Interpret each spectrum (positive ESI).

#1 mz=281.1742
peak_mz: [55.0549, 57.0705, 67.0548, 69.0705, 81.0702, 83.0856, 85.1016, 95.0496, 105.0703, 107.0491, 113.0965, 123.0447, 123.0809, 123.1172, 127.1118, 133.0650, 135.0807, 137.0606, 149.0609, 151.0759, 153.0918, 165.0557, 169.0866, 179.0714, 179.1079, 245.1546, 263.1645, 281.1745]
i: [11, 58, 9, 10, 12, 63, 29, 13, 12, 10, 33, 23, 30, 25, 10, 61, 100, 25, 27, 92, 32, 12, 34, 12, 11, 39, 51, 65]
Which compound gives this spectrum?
Ion formula C16H25O4+; adduct and structure open. Elutes at 342 s.
Peak assignments: 281.1745: C16H25O4+ precursor; 263.1645: C16H23O3+ (loss of H2O); 245.1546: C16H21O2+ (loss of 2 H2O); 179.0714: C10H11O3+; 169.0866: C9H13O3+; 165.0557: C9H9O3+; 153.0918: C9H13O2+; 151.0759: C9H11O2+; 137.0606: C8H9O2+; 135.0807: C9H11O+; 133.0650: C9H9O+; 127.1118: C8H15O+; 123.1172: C9H15+; 123.0809: C8H11O+; 123.0447: C7H7O2+; 113.0965: C7H13O+; 107.0491: C7H7O+; 105.0703: C8H9+; 95.0496: C6H7O+; 85.1016: C6H13+; 83.0856: C6H11+; 81.0702: C6H9+; 69.0705: C5H9+; 67.0548: C5H7+; 57.0705: C4H9+; 55.0549: C4H7+

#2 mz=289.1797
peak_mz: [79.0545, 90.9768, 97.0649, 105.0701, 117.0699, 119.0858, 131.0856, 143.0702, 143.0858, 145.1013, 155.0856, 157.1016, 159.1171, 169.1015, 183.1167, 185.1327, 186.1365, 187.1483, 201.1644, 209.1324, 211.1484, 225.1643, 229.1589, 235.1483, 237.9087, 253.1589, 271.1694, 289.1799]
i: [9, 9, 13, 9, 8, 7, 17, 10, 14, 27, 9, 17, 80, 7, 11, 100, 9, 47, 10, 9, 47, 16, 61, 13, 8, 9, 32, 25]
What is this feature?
Ion formula C18H25O3+; adduct and structure open. Elutes at 342 s.
Peak assignments: 289.1799: C18H25O3+ precursor; 271.1694: C18H23O2+ (loss of H2O); 253.1589: C18H21O+ (loss of 2 H2O); 235.1483: C18H19+ (loss of 3 H2O); 229.1589: C16H21O+ (loss of C2H4O2); 225.1643: C17H21+ (loss of CH2O2 + H2O); 211.1484: C16H19+ (loss of C2H6O3); 209.1324: C16H17+ (loss of C2H8O3); 201.1644: C15H21+ (loss of C3H4O3); 187.1483: C14H19+; 185.1327: C14H17+; 183.1167: C14H15+; 169.1015: C13H13+; 159.1171: C12H15+; 157.1016: C12H13+; 155.0856: C12H11+; 145.1013: C11H13+; 143.0858: C11H11+; 143.0702: C7H11O3+; 131.0856: C10H11+; 119.0858: C9H11+; 117.0699: C9H9+; 105.0701: C8H9+; 97.0649: C6H9O+; 79.0545: C6H7+

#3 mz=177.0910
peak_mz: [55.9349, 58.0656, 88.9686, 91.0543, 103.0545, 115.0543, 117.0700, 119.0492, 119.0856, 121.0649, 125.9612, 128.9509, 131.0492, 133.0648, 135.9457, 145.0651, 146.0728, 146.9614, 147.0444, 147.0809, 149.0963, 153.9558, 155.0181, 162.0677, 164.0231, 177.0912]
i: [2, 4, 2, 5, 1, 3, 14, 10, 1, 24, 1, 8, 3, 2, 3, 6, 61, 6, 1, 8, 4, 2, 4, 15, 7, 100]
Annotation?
Ion formula C11H13O2+; adduct and structure open. Elutes at 343 s.
Peak assignments: 177.0912: C11H13O2+ precursor; 162.0677: C10H10O2+•; 149.0963: C10H13O+ (loss of CO); 147.0809: C10H11O+ (loss of CH2O); 146.0728: C10H10O+•; 145.0651: C10H9O+ (loss of CH4O); 131.0492: C9H7O+ (loss of C2H6O); 121.0649: C8H9O+ (loss of C3H4O); 119.0492: C8H7O+ (loss of C3H6O); 117.0700: C9H9+ (loss of C2H4O2); 115.0543: C9H7+ (loss of C2H6O2); 91.0543: C7H7+ (loss of C4H6O2)

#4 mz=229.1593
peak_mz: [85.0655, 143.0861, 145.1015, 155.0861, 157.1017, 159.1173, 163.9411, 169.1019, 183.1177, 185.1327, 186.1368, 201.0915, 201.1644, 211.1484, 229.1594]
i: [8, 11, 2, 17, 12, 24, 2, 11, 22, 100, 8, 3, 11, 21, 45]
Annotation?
Ion formula probably C16H21O+. Elutes at 343 s.
Peak assignments: 229.1594: C16H21O+ precursor; 211.1484: C16H19+ (loss of H2O); 201.1644: C15H21+ (loss of CO); 185.1327: C14H17+ (loss of C2H4O); 183.1177: C14H15+ (loss of C2H6O); 169.1019: C13H13+ (loss of C3H8O); 159.1173: C12H15+ (loss of C4H6O); 157.1017: C12H13+ (loss of C4H8O); 155.0861: C12H11+ (loss of C4H10O); 143.0861: C11H11+ (loss of C5H10O); 85.0655: C5H9O+

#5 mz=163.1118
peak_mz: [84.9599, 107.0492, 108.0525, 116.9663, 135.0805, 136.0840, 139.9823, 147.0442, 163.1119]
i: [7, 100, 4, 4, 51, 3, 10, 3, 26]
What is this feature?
Ion formula C11H15O+; adduct and structure open. Elutes at 345 s.
Peak assignments: 163.1119: C11H15O+ precursor; 135.0805: C9H11O+ (loss of C2H4); 107.0492: C7H7O+ (loss of C4H8)
Chance of each structure for C11H16O2 [M+H-H2O]+: 1-(4-ethoxyphenyl)propan-1-ol, CCOc1ccc(C(O)CC)cc1: 18%; not listed: 82%

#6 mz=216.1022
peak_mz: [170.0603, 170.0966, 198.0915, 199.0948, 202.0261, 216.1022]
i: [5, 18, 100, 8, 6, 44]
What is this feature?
Ion formula C13H14NO2+; adduct and structure open. Elutes at 346 s.
Peak assignments: 216.1022: C13H14NO2+ precursor; 198.0915: C13H12NO+ (loss of H2O); 170.0966: C12H12N+ (loss of CH2O2); 170.0603: C11H8NO+ (loss of C2H6O)

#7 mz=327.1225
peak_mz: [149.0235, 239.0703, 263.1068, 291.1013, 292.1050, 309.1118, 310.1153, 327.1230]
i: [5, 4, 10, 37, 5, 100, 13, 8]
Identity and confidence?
Ion formula C19H19O5+; adduct and structure open. Elutes at 346 s.
Peak assignments: 327.1230: C19H19O5+ precursor; 309.1118: C19H17O4+ (loss of H2O); 291.1013: C19H15O3+ (loss of 2 H2O); 263.1068: C18H15O2+ (loss of CH2O2 + H2O); 239.0703: C15H11O3+ (loss of C4H8O2); 149.0235: C8H5O3+

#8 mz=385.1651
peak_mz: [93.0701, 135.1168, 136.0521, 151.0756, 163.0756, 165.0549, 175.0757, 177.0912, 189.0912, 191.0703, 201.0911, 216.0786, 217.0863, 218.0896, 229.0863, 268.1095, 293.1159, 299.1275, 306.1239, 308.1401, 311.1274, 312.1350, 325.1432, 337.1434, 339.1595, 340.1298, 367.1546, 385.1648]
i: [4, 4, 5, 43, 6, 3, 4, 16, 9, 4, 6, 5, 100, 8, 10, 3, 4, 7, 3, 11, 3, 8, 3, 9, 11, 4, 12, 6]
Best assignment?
Ion formula C22H25O6+; adduct and structure open. Elutes at 347 s.
Peak assignments: 385.1648: C22H25O6+ precursor; 367.1546: C22H23O5+ (loss of H2O); 339.1595: C21H23O4+ (loss of CH2O2); 337.1434: C21H21O4+ (loss of CH4O2); 308.1401: C20H20O3+•; 299.1275: C18H19O4+ (loss of C4H6O2); 229.0863: C14H13O3+; 217.0863: C13H13O3+; 201.0911: C13H13O2+; 189.0912: C12H13O2+; 177.0912: C11H13O2+; 163.0756: C10H11O2+; 151.0756: C9H11O2+; 93.0701: C7H9+

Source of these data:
Mass spectrometer: Q-Exactive plus
Study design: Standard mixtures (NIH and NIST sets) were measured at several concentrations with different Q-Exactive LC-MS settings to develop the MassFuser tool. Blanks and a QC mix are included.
Material: NIH standard mixture
Run type: standard
Dose: concentration level 1
Method: MS1 resolution 17K, TOP4
Dataset: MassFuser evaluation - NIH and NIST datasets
